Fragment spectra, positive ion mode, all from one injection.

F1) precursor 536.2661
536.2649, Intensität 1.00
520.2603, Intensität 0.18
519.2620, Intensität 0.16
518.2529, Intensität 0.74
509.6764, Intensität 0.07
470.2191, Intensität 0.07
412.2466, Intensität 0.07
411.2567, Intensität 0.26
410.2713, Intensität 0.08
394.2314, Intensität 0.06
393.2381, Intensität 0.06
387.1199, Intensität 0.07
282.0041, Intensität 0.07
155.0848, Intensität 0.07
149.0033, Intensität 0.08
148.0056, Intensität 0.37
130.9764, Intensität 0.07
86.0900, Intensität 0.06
Likely formula C26H43NO7S ([M+Na]+, ion C26H43NNaO7S+). Retention 5.3 min.
Peaks: m/z 536.2649 C26H43NNaO7S+ precursor; m/z 519.2620 C26H42NNaO6S+•; m/z 518.2529 C26H41NNaO6S+ loss of H2O; m/z 155.0848 C12H11+; m/z 149.0033 C6H6NaOS+; m/z 148.0056 C4H6NO3S+; m/z 130.9764 C2H4NaO3S+

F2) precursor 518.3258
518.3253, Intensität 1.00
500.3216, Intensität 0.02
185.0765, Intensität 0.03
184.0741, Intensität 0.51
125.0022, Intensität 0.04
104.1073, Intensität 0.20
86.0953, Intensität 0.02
Level 3: LPC 18:3 | C26H48NO7P | [M+H]+. Retention 7.7 min.
Peaks: m/z 518.3253 C26H49NO7P+ precursor; m/z 184.0741 C5H15NO4P+; m/z 104.1073 C5H14NO+

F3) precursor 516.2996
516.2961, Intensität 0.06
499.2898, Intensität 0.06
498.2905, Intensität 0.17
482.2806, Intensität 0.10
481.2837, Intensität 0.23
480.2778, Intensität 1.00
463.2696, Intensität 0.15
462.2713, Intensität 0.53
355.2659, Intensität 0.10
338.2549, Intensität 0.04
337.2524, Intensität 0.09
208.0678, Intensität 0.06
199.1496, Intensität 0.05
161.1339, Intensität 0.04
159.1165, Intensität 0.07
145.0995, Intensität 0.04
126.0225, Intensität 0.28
taurohyocholic acid, CC(CCC(=O)NCCS(=O)(=O)O)C1CCC2C3C(O)C(O)C4CC(O)CCC4(C)C3CCC12C or a close isomer (C26H45NO7S, [M+H]+). Class: Steroids and steroid derivatives. Retention 5.0 min.
Peaks: m/z 516.2961 C26H46NO7S+ precursor; m/z 498.2905 C26H44NO6S+ loss of H2O; m/z 480.2778 C26H42NO5S+ loss of 2 H2O; m/z 463.2696 C23H43O7S+ loss of C3H3N; m/z 337.2524 C24H33O+; m/z 199.1496 C15H19+; m/z 159.1165 C12H15+; m/z 126.0225 C2H8NO3S+
Chance of each structure for C26H45NO7S [M+H]+: 0.28 taurohyocholic acid, CC(CCC(=O)NCCS(=O)(=O)O)C1CCC2C3C(O)C(O)C4CC(O)CCC4(C)C3CCC12C; 0.07 CC(CCC(=O)NCCS(=O)(=O)O)C1CCC2C3CC(O)C4CC(O)CCC4(C)C3CC(O)C12C; 0.05 CC(CCC(=O)NCCS(=O)(=O)O)C1CCC2C3(O)CCC4CC(O)CCC4(C)C3CC(O)C12C; 0.60 other

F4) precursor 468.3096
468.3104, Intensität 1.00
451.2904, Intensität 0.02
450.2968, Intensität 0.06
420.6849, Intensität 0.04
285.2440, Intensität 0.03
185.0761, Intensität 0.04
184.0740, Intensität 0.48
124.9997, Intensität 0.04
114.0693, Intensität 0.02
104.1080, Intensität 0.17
LPC 14:0, C22H46NO7P, [M+H]+; lysophosphatidylcholine by its class-specific fragments. Retention 7.5 min.
Peaks: m/z 468.3104 C22H47NO7P+ precursor; m/z 450.2968 C22H45NO6P+ loss of H2O; m/z 285.2440 C17H33O3+; m/z 184.0740 C5H15NO4P+; m/z 124.9997 C2H6O4P+; m/z 104.1080 C5H14NO+

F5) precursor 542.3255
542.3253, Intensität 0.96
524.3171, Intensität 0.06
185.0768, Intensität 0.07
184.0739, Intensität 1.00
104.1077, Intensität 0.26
Fragments are those of a lysophosphatidylcholine. Mass fits LPC 20:5, C28H48NO7P, as [M+H]+. Retention 7.6 min.
Peaks: m/z 542.3253 C28H49NO7P+ precursor; m/z 524.3171 C28H47NO6P+ loss of H2O; m/z 184.0739 C5H15NO4P+; m/z 104.1077 C5H14NO+

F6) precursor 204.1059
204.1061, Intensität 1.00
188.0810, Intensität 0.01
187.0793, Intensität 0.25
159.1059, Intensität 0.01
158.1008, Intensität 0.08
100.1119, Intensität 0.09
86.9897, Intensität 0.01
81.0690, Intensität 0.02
Likely formula C9H17NO2S ([M+H]+, ion C9H18NO2S+). Class: Carboxylic acids and derivatives. Retention 4.0 min.
Peaks: m/z 204.1061 C9H18NO2S+ precursor; m/z 187.0793 C9H15O2S+ loss of NH3; m/z 158.1008 C8H16NS+ loss of CH2O2; m/z 100.1119 C6H14N+; m/z 86.9897 C3H3OS+; m/z 81.0690 C6H9+
Chance of each structure for C9H17NO2S [M+H]+: 0.25 2-pentyl-1,3-thiazolidine-4-carboxylic acid, CCCCCC1NC(C(=O)O)CS1; 0.10 2-pentan-2-yl-1,3-thiazolidine-4-carboxylic acid, CCCC(C)C1NC(C(=O)O)CS1; 0.06 CC(C)CCC1NC(C(=O)O)CS1 (in silico); 0.59 other

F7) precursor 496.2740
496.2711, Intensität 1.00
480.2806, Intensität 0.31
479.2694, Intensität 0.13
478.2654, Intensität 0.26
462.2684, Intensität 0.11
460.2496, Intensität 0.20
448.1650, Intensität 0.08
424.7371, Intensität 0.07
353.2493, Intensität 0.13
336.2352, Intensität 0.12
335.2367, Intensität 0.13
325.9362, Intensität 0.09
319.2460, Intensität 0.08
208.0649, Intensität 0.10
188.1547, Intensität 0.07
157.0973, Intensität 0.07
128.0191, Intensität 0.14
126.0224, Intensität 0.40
The ion is C26H42NO6S+. Class: Steroids and steroid derivatives. Retention 5.2 min.
Peaks: m/z 496.2711 C26H42NO6S+ precursor; m/z 479.2694 C26H41NO5S+•; m/z 478.2654 C26H40NO5S+ loss of H2O; m/z 460.2496 C26H38NO4S+ loss of 2 H2O; m/z 336.2352 C20H34NOS+; m/z 335.2367 C24H31O+; m/z 208.0649 C7H14NO4S+; m/z 128.0191 CH6NO6+; m/z 126.0224 C2H8NO3S+

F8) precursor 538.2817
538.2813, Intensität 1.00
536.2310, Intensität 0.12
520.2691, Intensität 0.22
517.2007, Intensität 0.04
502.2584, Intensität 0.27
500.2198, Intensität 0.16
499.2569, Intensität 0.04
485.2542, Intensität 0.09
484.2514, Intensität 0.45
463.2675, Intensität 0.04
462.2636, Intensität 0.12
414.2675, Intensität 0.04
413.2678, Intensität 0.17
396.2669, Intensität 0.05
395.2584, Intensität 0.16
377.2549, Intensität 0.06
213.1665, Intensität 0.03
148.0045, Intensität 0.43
[M+Na]+ of C26H45NO7S. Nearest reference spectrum Taurocholic acid, CC(CCC(=O)NCCS(=O)(=O)O)C1CCC2C3C(O)CC4CC(O)CCC4(C)C3CC(O)C12C; the fit is partial, so an isomer is as likely. Retention 5.7 min.
Peaks: m/z 538.2813 C26H45NNaO7S+ precursor; m/z 520.2691 C26H43NNaO6S+ loss of H2O; m/z 462.2636 C24H41NNaO4S+ loss of C2H4O3; m/z 148.0045 C2H7NNaO3S+

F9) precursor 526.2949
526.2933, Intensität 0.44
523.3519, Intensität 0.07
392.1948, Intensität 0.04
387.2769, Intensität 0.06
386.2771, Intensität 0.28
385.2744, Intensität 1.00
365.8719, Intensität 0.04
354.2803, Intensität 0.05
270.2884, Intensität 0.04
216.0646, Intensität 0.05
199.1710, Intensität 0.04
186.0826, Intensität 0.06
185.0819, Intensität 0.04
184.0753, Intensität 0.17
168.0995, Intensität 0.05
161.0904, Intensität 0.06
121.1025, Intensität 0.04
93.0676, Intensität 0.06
The ion is C27H45NO7P+. Class: Glycerophospholipids. Retention 7.9 min.
Peaks: m/z 526.2933 C27H45NO7P+ precursor; m/z 385.2744 C25H37O3+; m/z 354.2803 C24H36NO+; m/z 185.0819 C9H13O4+; m/z 184.0753 C12H10NO+

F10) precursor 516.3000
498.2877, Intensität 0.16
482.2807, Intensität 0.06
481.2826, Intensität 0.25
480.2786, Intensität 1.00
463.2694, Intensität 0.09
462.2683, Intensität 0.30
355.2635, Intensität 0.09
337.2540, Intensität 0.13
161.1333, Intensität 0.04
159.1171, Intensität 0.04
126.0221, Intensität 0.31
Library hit: taurohyocholic acid; C26H45NO7S; [M+H]+; CC(CCC(=O)NCCS(=O)(=O)O)C1CCC2C3C(O)C(O)C4CC(O)CCC4(C)C3CCC12C. Retention 5.2 min.
Peaks: m/z 498.2877 C26H44NO6S+ loss of H2O; m/z 480.2786 C26H42NO5S+ loss of 2 H2O; m/z 462.2683 C26H40NO4S+ loss of 3 H2O; m/z 355.2635 C24H35O2+; m/z 126.0221 C2H8NO3S+

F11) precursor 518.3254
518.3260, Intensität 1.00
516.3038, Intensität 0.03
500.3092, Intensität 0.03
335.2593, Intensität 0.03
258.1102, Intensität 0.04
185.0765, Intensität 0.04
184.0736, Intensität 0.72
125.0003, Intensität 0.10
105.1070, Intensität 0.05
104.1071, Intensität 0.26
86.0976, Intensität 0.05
Level 3: LPC 18:3 | C26H48NO7P | [M+H]+. Double-bond position and branching are not determined. Retention 7.7 min.
Peaks: m/z 518.3260 C26H49NO7P+ precursor; m/z 335.2593 C21H35O3+; m/z 258.1102 C8H21NO6P+; m/z 184.0736 C5H15NO4P+; m/z 125.0003 C2H6O4P+; m/z 104.1071 C5H14NO+; m/z 86.0976 C5H12N+

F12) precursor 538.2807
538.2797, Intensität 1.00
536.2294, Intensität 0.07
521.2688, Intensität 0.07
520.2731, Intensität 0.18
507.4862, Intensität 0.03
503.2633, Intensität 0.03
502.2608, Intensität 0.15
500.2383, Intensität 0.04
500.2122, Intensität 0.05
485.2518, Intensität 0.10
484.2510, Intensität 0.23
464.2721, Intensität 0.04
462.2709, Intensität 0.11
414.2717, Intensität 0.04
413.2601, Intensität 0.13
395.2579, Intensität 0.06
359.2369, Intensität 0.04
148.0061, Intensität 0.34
Tentative: Taurocholic acid (C26H45NO7S, [M+Na]+), CC(CCC(=O)NCCS(=O)(=O)O)C1CCC2C3C(O)CC4CC(O)CCC4(C)C3CC(O)C12C, or a close isomer. The isomer (((3a,7a,14a)-3,7,14-trihydroxy-24-oxocholan-24-yl)amino)ethanesulfonic acid (CC(CCC(=O)NCCS(=O)(=O)O)C1CCC2(O)C3C(O)CC4CC(O)CCC4(C)C3CCC12C) fits about as well. Retention 5.7 min.
Peaks: m/z 538.2797 C26H45NNaO7S+ precursor; m/z 520.2731 C26H43NNaO6S+ loss of H2O; m/z 464.2721 C24H41NaO7+•; m/z 462.2709 C26H40NO4S+ loss of H5NaO3; m/z 414.2717 C24H39NaO4+•; m/z 148.0061 C4H6NO3S+

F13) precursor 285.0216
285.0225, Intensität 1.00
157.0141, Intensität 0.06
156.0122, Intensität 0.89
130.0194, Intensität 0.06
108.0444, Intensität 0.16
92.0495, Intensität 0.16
Sulfachloropyridazine, Nc1ccc(S(=O)(=O)Nc2ccc(Cl)nn2)cc1 or a close isomer (C10H9ClN4O2S, [M+H]+). Class: Benzene and substituted derivatives. Retention 3.9 min.
Peaks: m/z 285.0225 C10H10ClN4O2S+ precursor; m/z 156.0122 C6H6NO2S+; m/z 108.0444 C6H6NO+; m/z 92.0495 C6H6N+
Chance of each structure for C10H9ClN4O2S [M+H]+: 0.45 Sulfachloropyridazine, Nc1ccc(S(=O)(=O)Nc2ccc(Cl)nn2)cc1; 0.04 Sulfaclozine, Nc1ccc(S(=O)(=O)Nc2cncc(Cl)n2)cc1; 0.51 other

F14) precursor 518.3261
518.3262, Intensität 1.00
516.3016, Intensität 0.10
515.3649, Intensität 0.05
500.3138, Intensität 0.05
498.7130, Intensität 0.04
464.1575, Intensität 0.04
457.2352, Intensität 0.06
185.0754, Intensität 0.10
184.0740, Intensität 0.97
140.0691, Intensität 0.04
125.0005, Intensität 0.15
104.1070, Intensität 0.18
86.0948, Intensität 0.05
Level 3: LPC 18:3 | C26H48NO7P | [M+H]+. The chain is known only by its carbons and double bonds. Retention 7.6 min.
Peaks: m/z 518.3262 C26H49NO7P+ precursor; m/z 500.3138 C26H47NO6P+ loss of H2O; m/z 184.0740 C5H15NO4P+; m/z 125.0005 C2H6O4P+; m/z 104.1070 C5H14NO+

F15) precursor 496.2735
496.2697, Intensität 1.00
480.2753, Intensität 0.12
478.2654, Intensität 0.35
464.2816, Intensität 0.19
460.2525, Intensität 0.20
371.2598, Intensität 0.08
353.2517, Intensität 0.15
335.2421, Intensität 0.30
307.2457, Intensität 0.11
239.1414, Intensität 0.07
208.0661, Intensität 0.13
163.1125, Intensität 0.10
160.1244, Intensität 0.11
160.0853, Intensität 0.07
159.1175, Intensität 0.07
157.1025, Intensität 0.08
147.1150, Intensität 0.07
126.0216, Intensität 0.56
The ion is C26H42NO6S+. Retention 5.3 min.
Peaks: m/z 496.2697 C26H42NO6S+ precursor; m/z 478.2654 C26H40NO5S+ loss of H2O; m/z 460.2525 C26H38NO4S+ loss of 2 H2O; m/z 353.2517 C21H37O2S+; m/z 307.2457 C20H35S+; m/z 163.1125 C11H15O+; m/z 160.1244 C12H16+•; m/z 159.1175 C12H15+; m/z 126.0216 C2H8NO3S+

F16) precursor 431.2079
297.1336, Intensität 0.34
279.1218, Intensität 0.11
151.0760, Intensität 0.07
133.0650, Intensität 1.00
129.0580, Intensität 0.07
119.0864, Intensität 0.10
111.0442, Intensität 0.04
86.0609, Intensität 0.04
Likely formula C24H30O7 ([M+H]+, ion C24H31O7+). Retention 7.1 min.
Peaks: m/z 297.1336 C15H21O6+; m/z 279.1218 C15H19O5+; m/z 151.0760 C9H11O2+; m/z 133.0650 C9H9O+; m/z 119.0864 C9H11+; m/z 111.0442 C6H7O2+

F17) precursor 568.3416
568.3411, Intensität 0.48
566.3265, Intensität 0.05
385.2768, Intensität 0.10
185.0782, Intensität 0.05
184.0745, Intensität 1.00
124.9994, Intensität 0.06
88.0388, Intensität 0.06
The ion is C30H51NO7P+. Retention 7.9 min.
Peaks: m/z 568.3411 C30H51NO7P+ precursor; m/z 184.0745 C5H15NO4P+; m/z 124.9994 C2H6O4P+; m/z 88.0388 C3H6NO2+

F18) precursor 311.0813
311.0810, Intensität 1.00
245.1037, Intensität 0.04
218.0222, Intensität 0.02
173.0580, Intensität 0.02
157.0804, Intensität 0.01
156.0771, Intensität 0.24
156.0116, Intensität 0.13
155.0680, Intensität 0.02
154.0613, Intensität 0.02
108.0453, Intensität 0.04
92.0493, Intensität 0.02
[M+H]+, C12H14N4O4S, COc1cc(NS(=O)(=O)c2ccc(N)cc2)nc(OC)n1, Sulfadimethoxine [level 2] Alternative with the same formula: Sulfadoxine (COc1ncnc(NS(=O)(=O)c2ccc(N)cc2)c1OC). Retention 4.8 min.
Peaks: m/z 311.0810 C12H15N4O4S+ precursor; m/z 245.1037 C12H13N4O2+ loss of H2O2S; m/z 218.0222 C6H8N3O4S+ loss of C6H7N; m/z 156.0771 C6H10N3O2+; m/z 156.0116 C6H6NO2S+; m/z 154.0613 C6H8N3O2+; m/z 108.0453 C6H6NO+; m/z 92.0493 C6H6N+

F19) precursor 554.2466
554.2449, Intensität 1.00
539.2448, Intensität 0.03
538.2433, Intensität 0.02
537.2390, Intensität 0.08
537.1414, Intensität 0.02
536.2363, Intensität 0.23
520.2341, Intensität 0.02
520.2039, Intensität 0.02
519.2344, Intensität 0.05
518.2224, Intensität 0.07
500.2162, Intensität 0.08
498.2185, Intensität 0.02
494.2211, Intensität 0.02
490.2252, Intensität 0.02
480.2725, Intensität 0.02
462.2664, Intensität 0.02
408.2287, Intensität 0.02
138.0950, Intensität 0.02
Level 4: C27H34FN7O3P+. Retention 5.1 min.

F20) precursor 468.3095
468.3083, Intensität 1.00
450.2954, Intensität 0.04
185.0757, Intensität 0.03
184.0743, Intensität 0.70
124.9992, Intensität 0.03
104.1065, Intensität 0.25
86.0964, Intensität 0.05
[M+H]+ of LPC 14:0, C22H46NO7P (rule-based lipid annotation). The spectrum gives chain length, not branching or attachment site. Retention 7.5 min.
Peaks: m/z 468.3083 C22H47NO7P+ precursor; m/z 450.2954 C22H45NO6P+ loss of H2O; m/z 184.0743 C5H15NO4P+; m/z 124.9992 C2H6O4P+; m/z 104.1065 C5H14NO+; m/z 86.0964 C5H12N+

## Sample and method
Species: Mus musculus
MS platform: Bruker impact HD (Q-TOF)
Preparation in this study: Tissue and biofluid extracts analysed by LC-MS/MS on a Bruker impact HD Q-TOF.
Time: embryonic day 17.5
Treatment: poly(I:C) (maternal immune stimulation)
Material: fetal liver
Dataset: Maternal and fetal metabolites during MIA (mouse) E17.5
Keywords: Microbiome, pregnancy, fetomaternal
MassIVE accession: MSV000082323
